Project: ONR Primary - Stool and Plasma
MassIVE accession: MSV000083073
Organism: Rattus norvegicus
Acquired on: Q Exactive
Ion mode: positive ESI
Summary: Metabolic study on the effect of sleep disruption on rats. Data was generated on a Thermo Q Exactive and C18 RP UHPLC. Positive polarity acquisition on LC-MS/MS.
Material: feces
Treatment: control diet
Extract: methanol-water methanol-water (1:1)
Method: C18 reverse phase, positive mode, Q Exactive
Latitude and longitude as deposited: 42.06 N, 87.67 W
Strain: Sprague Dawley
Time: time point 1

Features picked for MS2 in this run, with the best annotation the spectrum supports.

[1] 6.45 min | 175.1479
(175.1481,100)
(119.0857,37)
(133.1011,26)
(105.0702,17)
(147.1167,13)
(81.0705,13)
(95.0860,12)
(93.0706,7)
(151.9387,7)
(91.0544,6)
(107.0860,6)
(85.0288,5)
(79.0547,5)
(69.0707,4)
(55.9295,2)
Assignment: The ion is C13H19+.
Peak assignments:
  175.1481 precursor
  147.1167 C11H15+ (loss of C2H4)
  133.1011 C10H13+ (loss of C3H6)
  119.0857 C9H11+ (loss of C4H8)
  107.0860 C8H11+ (loss of C5H8)
  105.0702 C8H9+ (loss of C5H10)
  95.0860 C7H11+ (loss of C6H8)
  93.0706 C7H9+ (loss of C6H10)
  91.0544 C7H7+ (loss of C6H12)
  81.0705 C6H9+ (loss of C7H10)
  79.0547 C6H7+ (loss of C7H12)
  69.0707 C5H9+

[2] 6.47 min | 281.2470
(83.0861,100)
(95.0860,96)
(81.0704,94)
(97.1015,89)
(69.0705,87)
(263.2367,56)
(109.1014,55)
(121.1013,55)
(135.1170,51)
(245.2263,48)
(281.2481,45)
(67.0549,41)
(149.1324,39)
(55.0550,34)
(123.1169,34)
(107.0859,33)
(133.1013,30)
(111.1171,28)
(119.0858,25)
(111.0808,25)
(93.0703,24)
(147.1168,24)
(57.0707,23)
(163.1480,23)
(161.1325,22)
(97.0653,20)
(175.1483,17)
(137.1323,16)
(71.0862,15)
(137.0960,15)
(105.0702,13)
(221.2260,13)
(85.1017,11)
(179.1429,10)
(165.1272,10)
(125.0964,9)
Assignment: The ion is C18H33O2+. Class: Fatty Acyls.
Peak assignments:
  281.2481 precursor
  263.2367 C18H31O+ (loss of H2O)
  245.2263 C18H29+ (loss of 2 H2O)
  221.2260 C16H29+ (loss of C2H4O2)
  179.1429 C12H19O+
  165.1272 C11H17O+
  163.1480 C12H19+
  149.1324 C11H17+
  147.1168 C11H15+
  137.1323 C10H17+
  137.0960 C9H13O+
  135.1170 C10H15+
  133.1013 C10H13+
  125.0964 C8H13O+
  123.1169 C9H15+
  121.1013 C9H13+
  119.0858 C9H11+
  111.1171 C8H15+
  111.0808 C7H11O+
  109.1014 C8H13+
  107.0859 C8H11+
  105.0702 C8H9+
  97.1015 C7H13+
  97.0653 C6H9O+
  95.0860 C7H11+
  93.0703 C7H9+
  85.1017 C6H13+
  83.0861 C6H11+
  81.0704 C6H9+
  71.0862 C5H11+
  69.0705 C5H9+
  67.0549 C5H7+
  57.0707 C4H9+
  55.0550 C4H7+

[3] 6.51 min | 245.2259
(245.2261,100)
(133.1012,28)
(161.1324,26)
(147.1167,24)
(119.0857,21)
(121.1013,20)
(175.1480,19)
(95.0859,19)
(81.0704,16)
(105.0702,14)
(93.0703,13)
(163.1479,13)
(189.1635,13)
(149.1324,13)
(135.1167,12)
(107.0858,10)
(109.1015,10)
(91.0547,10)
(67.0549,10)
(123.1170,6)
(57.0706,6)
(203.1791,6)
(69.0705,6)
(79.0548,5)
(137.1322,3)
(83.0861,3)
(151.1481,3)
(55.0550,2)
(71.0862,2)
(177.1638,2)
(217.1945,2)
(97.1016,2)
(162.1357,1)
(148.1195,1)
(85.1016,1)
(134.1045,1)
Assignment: The ion is C18H29+.
Peak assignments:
  245.2261 precursor
  217.1945 C16H25+ (loss of C2H4)
  203.1791 C15H23+ (loss of C3H6)
  189.1635 C14H21+ (loss of C4H8)
  177.1638 C13H21+ (loss of C5H8)
  175.1480 C13H19+ (loss of C5H10)
  163.1479 C12H19+ (loss of C6H10)
  161.1324 C12H17+ (loss of C6H12)
  151.1481 C11H19+ (loss of C7H10)
  149.1324 C11H17+ (loss of C7H12)
  147.1167 C11H15+ (loss of C7H14)
  137.1322 C10H17+
  135.1167 C10H15+
  133.1012 C10H13+
  123.1170 C9H15+
  121.1013 C9H13+
  119.0857 C9H11+
  109.1015 C8H13+
  107.0858 C8H11+
  105.0702 C8H9+
  97.1016 C7H13+
  95.0859 C7H11+
  93.0703 C7H9+
  91.0547 C7H7+
  83.0861 C6H11+
  81.0704 C6H9+
  79.0548 C6H7+
  71.0862 C5H11+
  69.0705 C5H9+
  67.0549 C5H7+
  57.0706 C4H9+
  55.0550 C4H7+

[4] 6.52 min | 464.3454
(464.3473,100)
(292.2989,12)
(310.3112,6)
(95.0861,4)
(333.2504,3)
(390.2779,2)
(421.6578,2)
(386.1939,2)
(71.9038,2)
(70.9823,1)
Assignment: Not annotated.

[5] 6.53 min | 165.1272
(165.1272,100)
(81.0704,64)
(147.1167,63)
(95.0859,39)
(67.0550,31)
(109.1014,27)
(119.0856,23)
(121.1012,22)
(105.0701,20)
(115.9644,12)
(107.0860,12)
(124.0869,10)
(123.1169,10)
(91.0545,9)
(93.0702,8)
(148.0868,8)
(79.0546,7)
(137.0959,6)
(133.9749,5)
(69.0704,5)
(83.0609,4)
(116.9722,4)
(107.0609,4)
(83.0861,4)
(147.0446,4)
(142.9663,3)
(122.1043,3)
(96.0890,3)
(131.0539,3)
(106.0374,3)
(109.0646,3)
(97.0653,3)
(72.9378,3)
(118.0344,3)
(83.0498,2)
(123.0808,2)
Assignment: The ion is C11H17O+.
Peak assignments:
  165.1272 precursor
  147.1167 C11H15+ (loss of H2O)
  137.0959 C9H13O+ (loss of C2H4)
  123.1169 C9H15+ (loss of C2H2O)
  121.1012 C9H13+ (loss of C2H4O)
  119.0856 C9H11+ (loss of C2H6O)
  109.1014 C8H13+ (loss of C3H4O)
  109.0646 C7H9O+ (loss of C4H8)
  107.0860 C8H11+ (loss of C3H6O)
  105.0701 C8H9+ (loss of C3H8O)
  97.0653 C6H9O+ (loss of C5H8)
  95.0859 C7H11+ (loss of C4H6O)
  93.0702 C7H9+ (loss of C4H8O)
  91.0545 C7H7+ (loss of C4H10O)
  83.0861 C6H11+ (loss of C5H6O)
  81.0704 C6H9+ (loss of C5H8O)
  79.0546 C6H7+ (loss of C5H10O)
  69.0704 C5H9+ (loss of C6H8O)
  67.0550 C5H7+ (loss of C6H10O)

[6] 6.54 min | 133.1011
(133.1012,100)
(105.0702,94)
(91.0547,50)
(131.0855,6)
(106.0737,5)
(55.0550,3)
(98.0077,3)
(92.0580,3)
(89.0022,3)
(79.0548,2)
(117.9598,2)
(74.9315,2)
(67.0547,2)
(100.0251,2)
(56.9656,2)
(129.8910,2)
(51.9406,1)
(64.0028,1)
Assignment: The ion is C10H13+.
Peak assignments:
  133.1012 precursor
  105.0702 C8H9+ (loss of C2H4)
  91.0547 C7H7+ (loss of C3H6)

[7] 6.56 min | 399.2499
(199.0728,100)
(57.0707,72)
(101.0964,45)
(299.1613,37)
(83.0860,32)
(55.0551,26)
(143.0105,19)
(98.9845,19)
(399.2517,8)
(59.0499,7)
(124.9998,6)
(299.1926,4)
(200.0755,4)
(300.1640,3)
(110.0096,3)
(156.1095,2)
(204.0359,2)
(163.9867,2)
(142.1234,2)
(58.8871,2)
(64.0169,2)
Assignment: Best structure, with high confidence: Tri(butoxyethyl)phosphate, CCCCOCCOP(=O)(OCCOCCCC)OCCOCCCC (C18H39O7P, [M+H]+). Class: Organic phosphoric acids and derivatives.
Peak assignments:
  399.2517 precursor
  299.1613 C12H28O6P+
  199.0728 C6H16O5P+
  143.0105 C2H8O5P+
  124.9998 C2H6O4P+
  101.0964 C6H13O+
  98.9845 H4O4P+
  83.0860 C6H11+
  59.0499 C3H7O+
  57.0707 C4H9+
  55.0551 C4H7+
Possible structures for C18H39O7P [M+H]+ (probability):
  Tri(butoxyethyl)phosphate, CCCCOCCOP(=O)(OCCOCCCC)OCCOCCCC 0.97
  none of these 0.03

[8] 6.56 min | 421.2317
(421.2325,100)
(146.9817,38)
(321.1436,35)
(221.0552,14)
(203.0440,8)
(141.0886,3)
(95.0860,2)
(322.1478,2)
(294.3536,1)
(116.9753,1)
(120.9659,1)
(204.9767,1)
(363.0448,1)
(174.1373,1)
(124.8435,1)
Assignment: Likely formula C18H39O7P ([M+Na]+, ion C18H39NaO7P+). Class: Organic phosphoric acids and derivatives.
Peak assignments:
  421.2325 precursor
  321.1436 C12H27NaO6P+
  221.0552 C6H15NaO5P+
  203.0440 C6H13NaO4P+
  146.9817 C2H5NaO4P+
  141.0886 C6H14NaO2+
  95.0860 C7H11+
Possible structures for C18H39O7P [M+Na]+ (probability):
  Tri(butoxyethyl)phosphate, CCCCOCCOP(=O)(OCCOCCCC)OCCOCCCC 0.17
  none of these 0.83

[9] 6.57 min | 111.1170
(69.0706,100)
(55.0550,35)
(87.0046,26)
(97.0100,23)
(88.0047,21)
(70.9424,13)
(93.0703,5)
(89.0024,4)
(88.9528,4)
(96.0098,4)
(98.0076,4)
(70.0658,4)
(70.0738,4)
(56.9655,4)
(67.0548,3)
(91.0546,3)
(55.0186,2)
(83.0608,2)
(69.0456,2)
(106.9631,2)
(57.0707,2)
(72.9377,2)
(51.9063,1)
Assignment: The ion is C8H15+.
Peak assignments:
  69.0706 C5H9+ (loss of C3H6)
  55.0550 C4H7+ (loss of C4H8)

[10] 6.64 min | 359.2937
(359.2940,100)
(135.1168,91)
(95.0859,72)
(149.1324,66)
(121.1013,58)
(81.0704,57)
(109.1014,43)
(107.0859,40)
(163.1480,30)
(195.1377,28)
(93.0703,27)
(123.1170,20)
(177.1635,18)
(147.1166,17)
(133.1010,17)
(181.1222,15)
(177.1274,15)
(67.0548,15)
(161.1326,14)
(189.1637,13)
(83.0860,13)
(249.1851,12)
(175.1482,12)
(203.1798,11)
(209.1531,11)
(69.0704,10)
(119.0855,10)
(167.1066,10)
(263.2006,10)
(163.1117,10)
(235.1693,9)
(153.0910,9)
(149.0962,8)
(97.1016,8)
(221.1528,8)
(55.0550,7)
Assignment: Lithocholic acid, C24H40O3, [M+H-H2O]+, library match (level 2). SMILES C1CC2C3CCC4CC(O)CCC4(C)C3CCC2(C)C1C(C)CCC(=O)O.
Peak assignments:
  359.2940 precursor
  263.2006 C17H27O2+ (loss of C7H12)
  249.1851 C16H25O2+
  235.1693 C15H23O2+
  209.1531 C13H21O2+
  203.1798 C15H23+
  195.1377 C12H19O2+
  189.1637 C14H21+
  181.1222 C11H17O2+
  177.1635 C13H21+
  177.1274 C12H17O+
  175.1482 C13H19+
  167.1066 C10H15O2+
  163.1480 C12H19+
  163.1117 C11H15O+
  161.1326 C12H17+
  153.0910 C9H13O2+
  149.1324 C11H17+
  149.0962 C10H13O+
  147.1166 C11H15+
  135.1168 C10H15+
  133.1010 C10H13+
  123.1170 C9H15+
  121.1013 C9H13+
  119.0855 C9H11+
  109.1014 C8H13+
  107.0859 C8H11+
  97.1016 C7H13+
  95.0859 C7H11+
  93.0703 C7H9+
  83.0860 C6H11+
  81.0704 C6H9+
  69.0704 C5H9+
  67.0548 C5H7+
  55.0550 C4H7+

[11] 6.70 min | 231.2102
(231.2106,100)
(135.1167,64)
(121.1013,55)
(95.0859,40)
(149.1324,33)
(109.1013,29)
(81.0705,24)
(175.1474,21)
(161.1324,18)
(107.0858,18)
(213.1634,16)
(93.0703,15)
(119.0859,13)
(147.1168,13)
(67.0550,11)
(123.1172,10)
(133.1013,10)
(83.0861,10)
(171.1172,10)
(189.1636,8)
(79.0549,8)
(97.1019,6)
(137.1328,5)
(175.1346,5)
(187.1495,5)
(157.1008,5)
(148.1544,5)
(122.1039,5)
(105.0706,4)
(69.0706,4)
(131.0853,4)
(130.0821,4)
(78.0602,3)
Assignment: The ion is C17H27+.
Peak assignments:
  231.2106 precursor
  189.1636 C14H21+ (loss of C3H6)
  175.1474 C13H19+ (loss of C4H8)
  161.1324 C12H17+ (loss of C5H10)
  149.1324 C11H17+ (loss of C6H10)
  147.1168 C11H15+ (loss of C6H12)
  137.1328 C10H17+ (loss of C7H10)
  135.1167 C10H15+ (loss of C7H12)
  133.1013 C10H13+ (loss of C7H14)
  131.0853 C10H11+
  123.1172 C9H15+
  121.1013 C9H13+
  119.0859 C9H11+
  109.1013 C8H13+
  107.0858 C8H11+
  105.0706 C8H9+
  97.1019 C7H13+
  95.0859 C7H11+
  93.0703 C7H9+
  83.0861 C6H11+
  81.0705 C6H9+
  79.0549 C6H7+
  69.0706 C5H9+
  67.0550 C5H7+
Possible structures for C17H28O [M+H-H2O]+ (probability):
  OC1(C2CCC3CCCCC3C2)C2CCCCC21 0.11
  8-(cyclohepten-1-yl)spiro[4.5]decan-8-ol, OC1(C2=CCCCCC2)CCC2(CCCC2)CC1 0.05
  di(cycloocten-1-yl)methanol, OC(C1=CCCCCCC1)C1=CCCCCCC1 0.04
  none of these 0.80

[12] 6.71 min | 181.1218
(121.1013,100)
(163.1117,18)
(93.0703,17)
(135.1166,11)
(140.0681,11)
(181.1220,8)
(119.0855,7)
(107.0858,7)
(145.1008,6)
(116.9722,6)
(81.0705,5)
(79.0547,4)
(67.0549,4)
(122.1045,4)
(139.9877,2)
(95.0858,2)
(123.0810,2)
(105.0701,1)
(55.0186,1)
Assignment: The ion is C11H17O2+.
Peak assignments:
  181.1220 precursor
  163.1117 C11H15O+ (loss of H2O)
  145.1008 C11H13+ (loss of 2 H2O)
  135.1166 C10H15+ (loss of CH2O2)
  121.1013 C9H13+ (loss of C2H4O2)
  119.0855 C9H11+ (loss of C2H6O2)
  107.0858 C8H11+ (loss of C3H6O2)
  93.0703 C7H9+ (loss of C4H8O2)
  81.0705 C6H9+
  79.0547 C6H7+
  67.0549 C5H7+

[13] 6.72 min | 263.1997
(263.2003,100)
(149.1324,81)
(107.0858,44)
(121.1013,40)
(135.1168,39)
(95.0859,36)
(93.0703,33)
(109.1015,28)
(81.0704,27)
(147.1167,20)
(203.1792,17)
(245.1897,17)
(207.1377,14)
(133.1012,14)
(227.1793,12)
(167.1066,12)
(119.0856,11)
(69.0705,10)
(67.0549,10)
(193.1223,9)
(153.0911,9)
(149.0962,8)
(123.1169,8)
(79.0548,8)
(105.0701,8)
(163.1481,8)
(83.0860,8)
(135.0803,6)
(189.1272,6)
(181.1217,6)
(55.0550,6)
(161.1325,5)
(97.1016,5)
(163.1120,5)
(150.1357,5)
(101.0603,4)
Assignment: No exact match. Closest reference: 4-hydroxy-6-[2-(2-methyl-1,2,4a,5,6,7,8,8a-octahydronaphthalen-1-yl)ethyl]oxan-2-one, CC1C=CC2CCCCC2C1CCC1CC(O)CC(=O)O1 ([M+H-H2O]+ 275.2006), shifted by -12.0000 (-C). That gives C17H27O2+. The link is tentative.
Peak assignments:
  263.2003 precursor
  245.1897 C17H25O+ (loss of H2O)
  227.1793 C17H23+ (loss of 2 H2O)
  207.1377 C13H19O2+ (loss of C4H8)
  203.1792 C15H23+ (loss of C2H4O2)
  193.1223 C12H17O2+ (loss of C5H10)
  189.1272 C13H17O+ (loss of C4H10O)
  181.1217 C11H17O2+ (loss of C6H10)
  167.1066 C10H15O2+ (loss of C7H12)
  163.1120 C11H15O+
  161.1325 C12H17+
  149.1324 C11H17+
  149.0962 C10H13O+
  147.1167 C11H15+
  135.1168 C10H15+
  135.0803 C9H11O+
  133.1012 C10H13+
  123.1169 C9H15+
  121.1013 C9H13+
  119.0856 C9H11+
  109.1015 C8H13+
  107.0858 C8H11+
  105.0701 C8H9+
  97.1016 C7H13+
  95.0859 C7H11+
  93.0703 C7H9+
  83.0860 C6H11+
  81.0704 C6H9+
  79.0548 C6H7+
  69.0705 C5H9+
  67.0549 C5H7+

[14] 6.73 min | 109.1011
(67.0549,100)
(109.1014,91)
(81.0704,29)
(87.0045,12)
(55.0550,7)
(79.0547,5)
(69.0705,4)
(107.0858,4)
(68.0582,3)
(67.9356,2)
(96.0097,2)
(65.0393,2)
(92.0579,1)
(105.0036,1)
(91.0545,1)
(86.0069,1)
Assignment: The ion is C8H13+.
Peak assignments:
  109.1014 precursor
  81.0704 C6H9+ (loss of C2H4)
  79.0547 C6H7+ (loss of C2H6)
  69.0705 C5H9+ (loss of C3H4)
  67.0549 C5H7+ (loss of C3H6)
  55.0550 C4H7+ (loss of C4H6)

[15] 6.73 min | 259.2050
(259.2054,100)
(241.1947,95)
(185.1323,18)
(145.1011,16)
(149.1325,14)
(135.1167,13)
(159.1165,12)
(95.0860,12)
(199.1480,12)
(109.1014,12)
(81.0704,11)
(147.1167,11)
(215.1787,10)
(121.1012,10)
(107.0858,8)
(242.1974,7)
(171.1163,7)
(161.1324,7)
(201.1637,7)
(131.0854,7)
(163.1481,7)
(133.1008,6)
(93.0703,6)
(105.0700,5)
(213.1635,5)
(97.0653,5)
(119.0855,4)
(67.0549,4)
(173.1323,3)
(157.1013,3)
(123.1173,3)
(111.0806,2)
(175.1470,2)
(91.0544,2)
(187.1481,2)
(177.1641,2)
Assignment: The ion is C18H27O+.
Peak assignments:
  259.2054 precursor
  241.1947 C18H25+ (loss of H2O)
  213.1635 C16H21+ (loss of C2H6O)
  201.1637 C15H21+ (loss of C3H6O)
  199.1480 C15H19+ (loss of C3H8O)
  185.1323 C14H17+ (loss of C4H10O)
  171.1163 C13H15+ (loss of C5H12O)
  163.1481 C12H19+ (loss of C6H8O)
  161.1324 C12H17+ (loss of C6H10O)
  159.1165 C12H15+
  149.1325 C11H17+
  147.1167 C11H15+
  145.1011 C11H13+
  135.1167 C10H15+
  133.1008 C10H13+
  131.0854 C10H11+
  121.1012 C9H13+
  119.0855 C9H11+
  109.1014 C8H13+
  107.0858 C8H11+
  105.0700 C8H9+
  97.0653 C6H9O+
  95.0860 C7H11+
  93.0703 C7H9+
  81.0704 C6H9+
  67.0549 C5H7+

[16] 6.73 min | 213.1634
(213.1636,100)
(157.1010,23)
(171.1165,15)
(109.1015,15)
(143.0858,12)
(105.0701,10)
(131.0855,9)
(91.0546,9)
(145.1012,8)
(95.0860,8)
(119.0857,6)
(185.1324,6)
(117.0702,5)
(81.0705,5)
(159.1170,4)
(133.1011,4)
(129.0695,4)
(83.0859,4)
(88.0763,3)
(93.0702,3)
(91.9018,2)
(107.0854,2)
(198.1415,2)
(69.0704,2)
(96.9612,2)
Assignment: The ion is C16H21+.
Peak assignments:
  213.1636 precursor
  185.1324 C14H17+ (loss of C2H4)
  171.1165 C13H15+ (loss of C3H6)
  159.1170 C12H15+ (loss of C4H6)
  157.1010 C12H13+ (loss of C4H8)
  145.1012 C11H13+ (loss of C5H8)
  143.0858 C11H11+ (loss of C5H10)
  133.1011 C10H13+ (loss of C6H8)
  131.0855 C10H11+ (loss of C6H10)
  129.0695 C10H9+ (loss of C6H12)
  119.0857 C9H11+ (loss of C7H10)
  117.0702 C9H9+ (loss of C7H12)
  109.1015 C8H13+
  107.0854 C8H11+
  105.0701 C8H9+
  95.0860 C7H11+
  93.0702 C7H9+
  91.0546 C7H7+
  83.0859 C6H11+
  81.0705 C6H9+
  69.0704 C5H9+

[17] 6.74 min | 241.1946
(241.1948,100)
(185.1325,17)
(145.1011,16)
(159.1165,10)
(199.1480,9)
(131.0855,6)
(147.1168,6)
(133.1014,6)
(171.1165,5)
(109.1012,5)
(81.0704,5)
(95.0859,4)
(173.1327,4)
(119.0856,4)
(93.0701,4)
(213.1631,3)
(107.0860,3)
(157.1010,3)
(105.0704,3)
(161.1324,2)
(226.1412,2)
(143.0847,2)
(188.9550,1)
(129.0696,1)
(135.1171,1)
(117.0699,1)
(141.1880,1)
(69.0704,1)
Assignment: The ion is C18H25+.
Peak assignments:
  241.1948 precursor
  213.1631 C16H21+ (loss of C2H4)
  199.1480 C15H19+ (loss of C3H6)
  185.1325 C14H17+ (loss of C4H8)
  173.1327 C13H17+ (loss of C5H8)
  171.1165 C13H15+ (loss of C5H10)
  161.1324 C12H17+ (loss of C6H8)
  159.1165 C12H15+ (loss of C6H10)
  157.1010 C12H13+ (loss of C6H12)
  147.1168 C11H15+ (loss of C7H10)
  145.1011 C11H13+ (loss of C7H12)
  135.1171 C10H15+
  133.1014 C10H13+
  131.0855 C10H11+
  129.0696 C10H9+
  119.0856 C9H11+
  117.0699 C9H9+
  109.1012 C8H13+
  107.0860 C8H11+
  105.0704 C8H9+
  95.0859 C7H11+
  93.0701 C7H9+
  81.0704 C6H9+
  69.0704 C5H9+

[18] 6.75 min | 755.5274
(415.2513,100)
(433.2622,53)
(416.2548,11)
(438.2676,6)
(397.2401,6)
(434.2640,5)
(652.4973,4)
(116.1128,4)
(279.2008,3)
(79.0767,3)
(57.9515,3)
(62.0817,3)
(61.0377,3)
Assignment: Unknown.
